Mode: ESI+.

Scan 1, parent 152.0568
109.051 1 C4H5N4+ (loss of HNCO)
110.035 4 C4H4N3O+ (loss of CH2N2)
110.071 1
124.087 1
128.046 3
135.030 3 C5H3N4O+ (loss of NH3)
152.057 100 C5H6N5O+ precursor
Result: Ion formula C5H6N5O+; adduct and structure open. Confidence 1.00. RT = 11.8 min

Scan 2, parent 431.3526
55.054 5 C4H7+
57.070 27 C4H9+
69.071 5 C5H9+
71.086 11 C5H11+
85.101 8 C6H13+
137.060 7 C8H9O2+
151.075 32 C9H11O2+
165.091 26 C10H13O2+
166.095 7
167.071 100 C9H11O3+
193.087 12 C11H13O3+
217.122 7 C14H17O2+
431.354 34 C28H47O3+ precursor
Result: Ion formula probably C28H47O3+. Confidence 0.78. RT = 9.6 min

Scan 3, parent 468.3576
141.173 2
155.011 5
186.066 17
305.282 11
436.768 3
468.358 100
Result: No annotation. RT = 8.6 min

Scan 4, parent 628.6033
82.065 8 C5H8N+
89.060 11
96.958 7
249.942 7
252.270 9
262.253 12 C18H32N+
264.269 100 C18H34N+
Result: Lipid: Cer 18:1;O2/24:2 (C42H79NO3, [M+H-H2O]+). Double-bond positions are not determined. RT = 8.4 min

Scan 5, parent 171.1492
55.055 6 C4H7+
72.045 61 C3H6NO+ (loss of C6H13N)
83.086 16 C6H11+ (loss of C3H8N2O)
89.071 88 C3H9N2O+ (loss of C6H10)
92.050 7 C6H6N+ (loss of C3H13NO)
93.058 5
116.972 2
148.977 2
171.149 100 C9H19N2O+ precursor
Result: Likely formula C9H18N2O ([M+H]+, ion C9H19N2O+). Confidence 0.90. RT = 8.5 min.
Structure candidates for C9H18N2O [M+H]+, most likely first: 28% 3-Cyclohexyl-1,1-dimethylurea, CN(C)C(=O)NC1CCCCC1 | 72% none of these

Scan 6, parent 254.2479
55.055 7 C4H7+
57.070 16 C4H9+
60.045 19 C2H6NO+
69.070 26 C5H9+
71.086 6 C5H11+
80.893 4
83.086 28 C6H11+
97.101 22 C7H13+
111.117 8 C8H15+
125.133 4 C9H17+
170.965 4
212.238 58 C14H30N+ (loss of C2H2O)
254.248 100 C16H32NO+ precursor
Result: Ion formula C16H32NO+; adduct and structure open. Confidence 1.00. RT = 11.8 min

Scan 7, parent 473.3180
90.977 9
123.157 7
212.840 7
249.067 26 C13H14O3P+
305.130 50 C17H22O3P+
323.747 7
327.856 7
361.193 100 C21H30O3P+
417.255 14 C25H38O3P+ (loss of C4H8)
418.260 9
Result: Likely formula C29H45O3P ([M+H]+, ion C29H46O3P+). Confidence 0.91. RT = 8.9 min.
Structure candidates for C29H45O3P [M+H]+, most likely first: 25% CC(C)(C)c1ccc(OP(C)(=O)Oc2ccc(C(C)(C)C)cc2C(C)(C)C)c(C(C)(C)C)c1 | 14% bis(2,4-ditert-butylphenyl) methyl phosphite, COP(Oc1ccc(C(C)(C)C)cc1C(C)(C)C)Oc1ccc(C(C)(C)C)cc1C(C)(C)C | 11% Cc1cc(C(C)(C)C)c(OP(O)Oc2ccc(C(C)(C)C)cc2C(C)(C)C)c(C(C)(C)C)c1 | 50% none of these

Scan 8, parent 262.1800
57.070 9 C4H9+
58.066 25 C3H8N+
90.977 2
112.085 1
139.178 1
144.094 1
150.077 1
161.096 1 C11H13O+
164.108 1 C10H14NO+ (loss of C6H10O)
189.091 6 C12H13O2+ (loss of C4H11N)
206.118 2 C12H16NO2+ (loss of C4H8)
245.154 2 C16H21O2+ (loss of NH3)
262.180 100 C16H24NO2+ precursor
Result: Ion formula C16H24NO2+; adduct and structure open. Confidence 1.00. RT = 11.8 min

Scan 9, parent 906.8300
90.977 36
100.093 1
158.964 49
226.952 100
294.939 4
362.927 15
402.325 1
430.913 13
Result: Not annotated. RT = 11.8 min

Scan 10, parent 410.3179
69.070 8 C5H9+
81.070 33 C6H9+
93.070 10 C7H9+
95.086 19 C7H11+
107.086 8 C8H11+
109.101 21 C8H13+
113.000 7
121.102 7 C9H13+
123.117 10 C9H15+
135.117 10 C10H15+
150.068 21 C9H10O2+•
151.076 100 C9H11O2+
169.027 6
189.090 30 C12H13O2+
191.107 36 C12H15O2+
206.130 7
374.754 6
410.318 10 C28H42O2+ precursor
Result: The ion is best explained as C28H42O2+. RT = 9.0 min

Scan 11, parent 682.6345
55.055 4
57.070 6 C4H9+
59.050 8 C3H7O+
60.045 77 C2H6NO+
81.070 7 C6H9+
86.060 7 C4H8NO+
89.124 4
90.055 5 C3H8NO2+
95.086 9 C7H11+
109.101 5 C8H13+
121.102 5 C9H13+
174.008 4
174.791 5
264.268 50 C18H34N+
265.252 10 C18H33O+
276.257 5
282.279 100 C18H36NO+
300.290 23 C18H38NO2+
334.729 5
412.436 5
482.454 5
510.829 6
578.953 6
627.294 5
664.628 38
665.625 6
Result: Likely formula C42H83NO5 ([M+H]+, ion C42H84NO5+). Confidence 0.94. RT = 8.7 min

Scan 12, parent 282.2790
55.055 8 C4H7+
57.070 17 C4H9+
60.045 22 C2H6NO+
69.070 25 C5H9+
71.086 9 C5H11+
83.086 24 C6H11+
89.060 6
97.101 17 C7H13+
111.117 5 C8H15+
152.057 10
240.269 48 C16H34N+ (loss of C2H2O)
282.279 100 C18H36NO+ precursor
Result: Ion formula C18H36NO+; adduct and structure open. Confidence 1.00. RT = 11.7 min.
Structure candidates, most likely first: 44% N-[(E)-hexadec-2-enyl]acetamide, CCCCCCCCCCCCCC=CCNC(C)=O as [M+H]+ | 8% N-[(2S,3R)-3-hydroxyhexadecan-2-yl]acetamide, CCCCCCCCCCCCCC(O)C(C)NC(C)=O as [M+H-H2O]+ | 48% none of these

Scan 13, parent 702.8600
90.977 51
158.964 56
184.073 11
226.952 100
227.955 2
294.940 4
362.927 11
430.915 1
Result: No annotation. RT = 11.8 min

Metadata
Sample origin: Mus musculus
Acquired on: Q Exactive
Extract: methanol-water (1:1)
Material: caecum
Method: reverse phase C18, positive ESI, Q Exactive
Title: ABX 3D Mouse Plates 1-16
Keywords: 3DMouse
